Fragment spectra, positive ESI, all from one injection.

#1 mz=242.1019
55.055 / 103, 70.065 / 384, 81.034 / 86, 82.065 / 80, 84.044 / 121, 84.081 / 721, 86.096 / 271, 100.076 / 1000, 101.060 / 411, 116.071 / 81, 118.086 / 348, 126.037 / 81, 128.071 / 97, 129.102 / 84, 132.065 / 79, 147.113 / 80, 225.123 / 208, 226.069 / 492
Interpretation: The ion is C11H16NO5+. Likely class: Carboxylic acids and derivatives. It comes off at 28 s.
Peaks:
132.065: C5H10NO3+
128.071: C6H10NO2+
118.086: C5H12NO2+
116.071: C5H10NO2+
101.060: C5H9O2+
100.076: C5H10NO+
86.096: C5H12N+
84.081: C5H10N+
84.044: C4H6NO+
82.065: C5H8N+
81.034: C5H5O+
70.065: C4H8N+
55.055: C4H7+
Candidates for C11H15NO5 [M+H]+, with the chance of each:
9% O=C(O)CC=CCC(=O)N1CCCC1C(=O)O (in silico)
6% 2-[[(2E,4E)-hexa-2,4-dienoyl]amino]pentanedioic acid, CC=CC=CC(=O)NC(CCC(=O)O)C(=O)O
85% not listed

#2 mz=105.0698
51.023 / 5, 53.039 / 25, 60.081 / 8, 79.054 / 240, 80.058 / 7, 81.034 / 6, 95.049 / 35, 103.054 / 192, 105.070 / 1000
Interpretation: The ion is C8H9+. May be an in-source fragment. It comes off at 38 s.
Peaks:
105.070: C8H9+ (precursor)
79.054: C6H7+
53.039: C4H5+

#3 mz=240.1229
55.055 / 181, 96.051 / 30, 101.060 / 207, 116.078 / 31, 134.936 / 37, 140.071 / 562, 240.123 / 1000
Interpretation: The ion is C12H18NO4+. It comes off at 61 s.
Peaks:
240.123: C12H18NO4+ (precursor)
140.071: C7H10NO2+
101.060: C5H9O2+
55.055: C4H7+
Candidates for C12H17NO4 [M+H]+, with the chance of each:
17% CCc1c(O)c(=O)ccn1CCCCC(=O)O (in silico)
83% not listed

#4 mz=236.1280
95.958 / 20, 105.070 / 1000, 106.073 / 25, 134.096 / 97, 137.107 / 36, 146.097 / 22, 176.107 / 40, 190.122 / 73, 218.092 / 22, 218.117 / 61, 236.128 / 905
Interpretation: The ion is C13H18NO3+. It comes off at 56 s.
Peaks:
236.128: C13H18NO3+ (precursor)
218.117: C13H16NO2+
190.122: C12H16NO+
176.107: C11H14NO+
134.096: C9H12N+
105.070: C8H9+

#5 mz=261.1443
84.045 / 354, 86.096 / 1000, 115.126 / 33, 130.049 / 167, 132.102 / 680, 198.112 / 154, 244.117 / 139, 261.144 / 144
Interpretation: Putatively gamma-Glutamylleucine (C11H20N2O5, [M+H]+): CC(C)CC(N=C(O)CCC(N)C(=O)O)C(=O)O No standard was run, so an isomer is possible. Compound class: Organic acids and derivatives / Carboxylic acids and derivatives. It comes off at 62 s.
Peaks:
261.144: C11H21N2O5+ (precursor)
244.117: C11H18NO5+
198.112: C10H16NO3+
132.102: C6H14NO2+
130.049: C5H8NO3+
86.096: C5H12N+
84.045: C4H6NO+

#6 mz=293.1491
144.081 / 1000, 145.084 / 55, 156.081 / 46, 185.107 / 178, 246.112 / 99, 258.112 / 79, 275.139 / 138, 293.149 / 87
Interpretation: C15H21N2O4+; most likely C15H20N2O4 as [M+H]+. No structure assigned. It comes off at 97 s.
Peaks:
293.149: C15H21N2O4+ (precursor)
275.139: C15H19N2O3+
258.112: C15H16NO3+
246.112: C14H16NO3+
185.107: C12H13N2+
156.081: C11H10N+
144.081: C10H10N+
Candidates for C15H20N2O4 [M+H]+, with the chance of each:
8% 2-[2-(1H-indol-3-yl)ethylamino]oxane-3,4,5-triol, OC1COC(NCCc2c[nH]c3ccccc23)C(O)C1O
8% OCC(O)C(O)C(O)C1NCCc2c1[nH]c1ccccc21 (in silico)
84% not listed

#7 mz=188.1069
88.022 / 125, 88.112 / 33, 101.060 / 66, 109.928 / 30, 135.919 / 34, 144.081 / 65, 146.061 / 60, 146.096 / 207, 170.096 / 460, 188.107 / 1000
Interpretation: The ion is C12H14NO+. It comes off at 87 s.
Peaks:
188.107: C12H14NO+ (precursor)
170.096: C12H12N+
146.096: C10H12N+
146.061: C9H8NO+
144.081: C10H10N+

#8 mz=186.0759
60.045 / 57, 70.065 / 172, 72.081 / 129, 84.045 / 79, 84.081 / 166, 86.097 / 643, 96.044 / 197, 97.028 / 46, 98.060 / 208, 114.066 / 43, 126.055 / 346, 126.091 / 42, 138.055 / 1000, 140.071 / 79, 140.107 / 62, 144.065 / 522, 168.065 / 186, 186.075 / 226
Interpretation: The ion is C8H12NO4+. It comes off at 30 s.
Peaks:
186.075: C8H12NO4+ (precursor)
168.065: C8H10NO3+
144.065: C6H10NO3+
140.071: C7H10NO2+
138.055: C7H8NO2+
126.055: C6H8NO2+
98.060: C5H8NO+
97.028: C5H5O2+
96.044: C5H6NO+
86.097: C5H12N+
84.081: C5H10N+
84.045: C4H6NO+
72.081: C4H10N+
70.065: C4H8N+
60.045: C2H6NO+

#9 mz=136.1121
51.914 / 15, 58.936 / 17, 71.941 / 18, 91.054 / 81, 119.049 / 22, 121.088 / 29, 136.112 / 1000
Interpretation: The ion is C9H14N+. It comes off at 116 s.
Peaks:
136.112: C9H14N+ (precursor)
121.088: C8H11N+•
91.054: C7H7+

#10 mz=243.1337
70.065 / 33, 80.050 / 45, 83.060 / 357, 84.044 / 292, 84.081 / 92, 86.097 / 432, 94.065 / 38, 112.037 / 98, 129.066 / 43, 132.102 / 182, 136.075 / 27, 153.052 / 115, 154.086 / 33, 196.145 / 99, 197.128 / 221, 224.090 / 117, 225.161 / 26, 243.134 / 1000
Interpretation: The ion is C11H19N2O4+. Likely class: Carboxylic acids and derivatives. It comes off at 35 s.
Peaks:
243.134: C11H19N2O4+ (precursor)
197.128: C10H17N2O2+
154.086: C8H12NO2+
136.075: C8H10NO+
132.102: C6H14NO2+
129.066: C5H9N2O2+
94.065: C6H8N+
86.097: C5H12N+
84.081: C5H10N+
84.044: C4H6NO+
83.060: C4H7N2+
80.050: C5H6N+
70.065: C4H8N+

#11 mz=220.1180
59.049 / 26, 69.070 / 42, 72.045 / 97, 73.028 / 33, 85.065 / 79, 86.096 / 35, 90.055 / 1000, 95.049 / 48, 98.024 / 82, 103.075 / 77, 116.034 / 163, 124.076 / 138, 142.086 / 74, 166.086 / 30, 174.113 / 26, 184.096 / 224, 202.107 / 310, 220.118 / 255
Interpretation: Putatively pantothenic acid (C9H17NO5, [M+H]+): CC(C)(CO)C(O)C(O)=NCCC(=O)O. Class: Organic oxygen compounds > Organooxygen compounds. It comes off at 34 s.
Peaks:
220.118: C9H18NO5+ (precursor)
202.107: C9H16NO4+
184.096: C9H14NO3+
174.113: C8H16NO3+
166.086: C9H12NO2+
142.086: C7H12NO2+
124.076: C7H10NO+
116.034: C4H6NO3+ (piece *C(O)=NCCC(=O)O)
103.075: C5H11O2+ (piece *C(O)C(C)(C)CO)
98.024: C4H4NO2+
95.049: C6H7O+
90.055: C3H8NO2+
86.096: C5H12N+
85.065: C5H9O+
73.028: C3H5O2+
72.045: C3H6NO+
69.070: C5H9+
59.049: C3H7O+

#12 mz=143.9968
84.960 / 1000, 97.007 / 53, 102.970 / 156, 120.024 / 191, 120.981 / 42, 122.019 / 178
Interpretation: Not annotated. It comes off at 107 s.

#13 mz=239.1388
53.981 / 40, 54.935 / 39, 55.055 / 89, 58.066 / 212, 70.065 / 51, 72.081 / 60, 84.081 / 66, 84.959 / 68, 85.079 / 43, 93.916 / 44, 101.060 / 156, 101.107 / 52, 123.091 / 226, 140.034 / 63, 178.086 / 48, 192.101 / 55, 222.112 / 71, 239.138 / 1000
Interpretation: The ion is C12H19N2O3+. It comes off at 34 s.
Peaks:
239.138: C12H19N2O3+ (precursor)
222.112: C12H16NO3+
192.101: C11H14NO2+
178.086: C10H12NO2+
140.034: C6H6NO3+
123.091: C7H11N2+
101.107: C5H13N2+
101.060: C5H9O2+
84.081: C5H10N+
72.081: C4H10N+
70.065: C4H8N+
58.066: C3H8N+
55.055: C4H7+

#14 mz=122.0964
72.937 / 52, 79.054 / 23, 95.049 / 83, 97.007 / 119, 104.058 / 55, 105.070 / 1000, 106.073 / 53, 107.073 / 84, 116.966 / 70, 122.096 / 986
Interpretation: The ion is C8H12N+. Likely class: Benzene and substituted derivatives. May be an in-source fragment. It comes off at 40 s.
Peaks:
122.096: C8H12N+ (precursor)
105.070: C8H9+

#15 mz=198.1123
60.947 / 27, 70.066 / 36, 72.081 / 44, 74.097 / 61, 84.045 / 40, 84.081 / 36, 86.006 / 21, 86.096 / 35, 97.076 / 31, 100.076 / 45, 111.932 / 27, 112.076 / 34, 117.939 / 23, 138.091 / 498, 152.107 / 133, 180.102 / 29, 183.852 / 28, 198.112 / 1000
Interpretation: The ion is C10H16NO3+. It comes off at 40 s.
Peaks:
198.112: C10H16NO3+ (precursor)
180.102: C10H14NO2+
152.107: C9H14NO+
138.091: C8H12NO+
112.076: C6H10NO+
100.076: C5H10NO+
86.096: C5H12N+
84.081: C5H10N+
84.045: C4H6NO+
74.097: C4H12N+
72.081: C4H10N+
70.066: C4H8N+

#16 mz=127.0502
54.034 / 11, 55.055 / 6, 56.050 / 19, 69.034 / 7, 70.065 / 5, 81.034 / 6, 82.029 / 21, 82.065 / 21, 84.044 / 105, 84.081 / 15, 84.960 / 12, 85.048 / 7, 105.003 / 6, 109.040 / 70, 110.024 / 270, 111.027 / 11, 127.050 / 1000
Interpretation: Putatively Thymine (C5H6N2O2, [M+H]+): Cc1cnc(O)nc1O No standard was run, so an isomer is possible. (Organoheterocyclic compounds / Diazines). It comes off at 28 s.
Peaks:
127.050: C5H7N2O2+ (precursor)
110.024: C5H4NO2+
109.040: C5H5N2O+
84.044: C4H6NO+
82.029: C4H4NO+
56.050: C3H6N+
54.034: C3H4N+

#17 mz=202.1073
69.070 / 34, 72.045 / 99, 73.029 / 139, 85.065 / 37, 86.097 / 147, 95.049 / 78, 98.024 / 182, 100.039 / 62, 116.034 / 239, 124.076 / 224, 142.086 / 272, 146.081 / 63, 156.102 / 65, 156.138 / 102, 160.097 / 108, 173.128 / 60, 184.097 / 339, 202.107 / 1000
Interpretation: The ion is C9H16NO4+. Likely class: Organooxygen compounds. It comes off at 33 s.
Peaks:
202.107: C9H16NO4+ (precursor)
184.097: C9H14NO3+
160.097: C7H14NO3+
156.102: C8H14NO2+
146.081: C6H12NO3+
142.086: C7H12NO2+
124.076: C7H10NO+
116.034: C4H6NO3+
100.039: C4H6NO2+
98.024: C4H4NO2+
95.049: C6H7O+
86.097: C5H12N+
85.065: C5H9O+
73.029: C3H5O2+
72.045: C3H6NO+
69.070: C5H9+

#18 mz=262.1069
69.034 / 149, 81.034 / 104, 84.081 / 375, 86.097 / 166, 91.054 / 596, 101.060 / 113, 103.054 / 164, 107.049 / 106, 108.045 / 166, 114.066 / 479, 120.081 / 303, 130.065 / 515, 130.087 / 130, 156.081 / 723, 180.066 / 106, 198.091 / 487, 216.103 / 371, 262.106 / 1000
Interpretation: No annotation. It comes off at 32 s.

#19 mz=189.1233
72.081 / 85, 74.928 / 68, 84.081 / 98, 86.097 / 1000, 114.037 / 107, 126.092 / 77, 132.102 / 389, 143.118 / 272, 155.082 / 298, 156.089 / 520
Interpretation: C8H17N2O3+; most likely C8H16N2O3 as [M+H]+. No structure assigned. Likely class: Carboxylic acids and derivatives. It comes off at 36 s.
Peaks:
155.082: C7H11N2O2+
143.118: C7H15N2O+
132.102: C6H14NO2+
126.092: C7H12NO+
86.097: C5H12N+
84.081: C5H10N+
72.081: C4H10N+
Candidates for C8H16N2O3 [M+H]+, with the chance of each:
15% Gly-Ile, CCC(C)C(NC(=O)CN)C(=O)O
12% Gly-Leu, CC(C)CC(NC(=O)CN)C(=O)O
73% not listed

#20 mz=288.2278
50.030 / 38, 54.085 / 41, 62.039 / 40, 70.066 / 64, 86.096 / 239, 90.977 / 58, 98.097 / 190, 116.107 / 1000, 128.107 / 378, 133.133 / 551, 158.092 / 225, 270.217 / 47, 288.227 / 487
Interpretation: C14H30N3O3+; most likely C14H29N3O3 as [M+H]+. No structure assigned. Likely class: Carboxylic acids and derivatives. It comes off at 40 s.
Peaks:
288.227: C14H30N3O3+ (precursor)
270.217: C14H28N3O2+
158.092: C6H12N3O2+
133.133: C6H17N2O+
128.107: C7H14NO+
116.107: C6H14NO+
98.097: C6H12N+
86.096: C5H12N+
70.066: C4H8N+

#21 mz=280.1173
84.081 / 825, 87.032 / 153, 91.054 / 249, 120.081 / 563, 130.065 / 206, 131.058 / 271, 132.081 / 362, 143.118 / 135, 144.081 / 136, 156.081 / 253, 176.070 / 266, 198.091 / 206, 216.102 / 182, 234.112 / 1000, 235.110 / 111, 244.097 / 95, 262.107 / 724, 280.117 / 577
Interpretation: The ion is C14H18NO5+. Likely class: Carboxylic acids and derivatives. It comes off at 30 s.
Peaks:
280.117: C14H18NO5+ (precursor)
262.107: C14H16NO4+
244.097: C14H14NO3+
234.112: C13H16NO3+
216.102: C13H14NO2+
198.091: C13H12NO+
176.070: C10H10NO2+
156.081: C11H10N+
144.081: C10H10N+
132.081: C9H10N+
130.065: C9H8N+
120.081: C8H10N+
91.054: C7H7+
84.081: C5H10N+

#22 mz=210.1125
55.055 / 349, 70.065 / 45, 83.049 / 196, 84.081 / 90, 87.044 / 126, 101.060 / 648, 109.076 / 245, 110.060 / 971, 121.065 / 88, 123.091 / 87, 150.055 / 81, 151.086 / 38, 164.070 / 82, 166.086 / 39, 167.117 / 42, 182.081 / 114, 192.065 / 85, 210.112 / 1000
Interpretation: The ion is C11H16NO3+. It comes off at 26 s.
Peaks:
210.112: C11H16NO3+ (precursor)
182.081: C9H12NO3+
166.086: C9H12NO2+
164.070: C9H10NO2+
150.055: C8H8NO2+
121.065: C8H9O+
110.060: C6H8NO+
101.060: C5H9O2+
87.044: C4H7O2+
84.081: C5H10N+
83.049: C5H7O+
70.065: C4H8N+
55.055: C4H7+

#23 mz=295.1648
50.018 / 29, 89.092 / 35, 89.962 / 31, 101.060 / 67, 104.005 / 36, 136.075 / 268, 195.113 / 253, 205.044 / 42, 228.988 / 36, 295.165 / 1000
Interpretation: The ion is C15H23N2O4+. It comes off at 116 s.
Peaks:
295.165: C15H23N2O4+ (precursor)
195.113: C10H15N2O2+
136.075: C8H10NO+
101.060: C5H9O2+

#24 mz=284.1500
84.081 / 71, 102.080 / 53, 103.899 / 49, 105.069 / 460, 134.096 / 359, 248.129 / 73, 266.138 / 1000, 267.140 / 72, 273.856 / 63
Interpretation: C14H22NO5+; most likely C14H21NO5 as [M+H]+. No structure assigned. It comes off at 39 s.
Peaks:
266.138: C14H20NO4+
248.129: C14H18NO3+
134.096: C9H12N+
105.069: C8H9+
84.081: C5H10N+
Candidates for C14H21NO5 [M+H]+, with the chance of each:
14% 3,4,5,6-tetrahydroxy-2-(2-phenylethylamino)hexanal, O=CC(NCCc1ccccc1)C(O)C(O)C(O)CO
5% OCC1OC(O)(CNCCc2ccccc2)C(O)C1O (in silico)
5% OC1COC(O)(CNCCc2ccccc2)C(O)C1O (in silico)
3% OCC1(O)OC(CNCCc2ccccc2)C(O)C1O
73% not listed

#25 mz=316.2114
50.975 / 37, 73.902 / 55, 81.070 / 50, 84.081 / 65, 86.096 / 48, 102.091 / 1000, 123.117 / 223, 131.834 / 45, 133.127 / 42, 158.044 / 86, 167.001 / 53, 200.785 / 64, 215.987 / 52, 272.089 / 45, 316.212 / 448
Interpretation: C16H30NO5+; most likely C16H29NO5 as [M+H]+. No structure assigned. Likely class: Fatty Acyls. It comes off at 124 s.
Peaks:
316.212: C16H30NO5+ (precursor)
158.044: C6H8NO4+
123.117: C9H15+
102.091: C5H12NO+
86.096: C5H12N+
84.081: C5H10N+
81.070: C6H9+
Candidates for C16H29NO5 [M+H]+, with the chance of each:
10% COC(=O)CCC(=O)OCCN1C(C)(C)CC(O)CC1(C)C
4% CC1(C)CC(OC(=O)CCCC(=O)O)CC(C)(C)N1CCO (in silico)
4% COC(=O)CCC(=O)OC1CC(C)(C)N(CCO)C(C)(C)C1 (in silico)
82% not listed

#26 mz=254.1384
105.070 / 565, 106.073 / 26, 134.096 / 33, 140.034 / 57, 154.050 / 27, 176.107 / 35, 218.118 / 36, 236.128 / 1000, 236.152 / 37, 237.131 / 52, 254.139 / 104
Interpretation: C13H20NO4+; most likely C13H19NO4 as [M+H]+. No structure assigned. Likely class: Benzene and substituted derivatives. It comes off at 55 s.
Peaks:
254.139: C13H20NO4+ (precursor)
236.128: C13H18NO3+
140.034: C6H6NO3+
105.070: C8H9+

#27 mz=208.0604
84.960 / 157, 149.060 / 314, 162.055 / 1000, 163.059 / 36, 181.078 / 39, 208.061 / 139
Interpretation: C10H10NO4+; most likely C10H9NO4 as [M+H]+. No structure assigned. It comes off at 117 s.
Peaks:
208.061: C10H10NO4+ (precursor)
162.055: C9H8NO2+
149.060: C9H9O2+

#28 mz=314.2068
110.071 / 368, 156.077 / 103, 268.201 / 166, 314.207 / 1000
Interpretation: The ion is C15H28N3O4+. It comes off at 60 s.
Peaks:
314.207: C15H28N3O4+ (precursor)
268.201: C14H26N3O2+
156.077: C6H10N3O2+
110.071: C5H8N3+

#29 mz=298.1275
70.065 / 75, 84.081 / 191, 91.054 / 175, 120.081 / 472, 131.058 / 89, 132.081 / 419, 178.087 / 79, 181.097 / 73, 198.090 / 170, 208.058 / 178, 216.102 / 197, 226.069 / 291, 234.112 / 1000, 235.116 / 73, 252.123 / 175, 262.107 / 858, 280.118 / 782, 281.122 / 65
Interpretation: C14H20NO6+; most likely C14H19NO6 as [M+H]+. No structure assigned. Likely class: Carboxylic acids and derivatives. It comes off at 31 s.
Peaks:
280.118: C14H18NO5+
262.107: C14H16NO4+
252.123: C13H18NO4+
234.112: C13H16NO3+
216.102: C13H14NO2+
198.090: C13H12NO+
178.087: C10H12NO2+
132.081: C9H10N+
120.081: C8H10N+
91.054: C7H7+
84.081: C5H10N+
70.065: C4H8N+
Candidates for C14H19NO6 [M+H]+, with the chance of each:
24% O=C(O)C(Cc1ccccc1)NCC1(O)OCC(O)C1O
19% O=C(O)C(Cc1ccccc1)NCC(=O)C(O)C(O)CO
57% not listed

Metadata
Organism: Rattus
MS platform: Q Exactive
Preparation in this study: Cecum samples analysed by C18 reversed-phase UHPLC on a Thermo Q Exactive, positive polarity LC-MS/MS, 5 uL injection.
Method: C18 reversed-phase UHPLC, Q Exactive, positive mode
Material: cecum
Dataset: SEED - Rat Cecum
MassIVE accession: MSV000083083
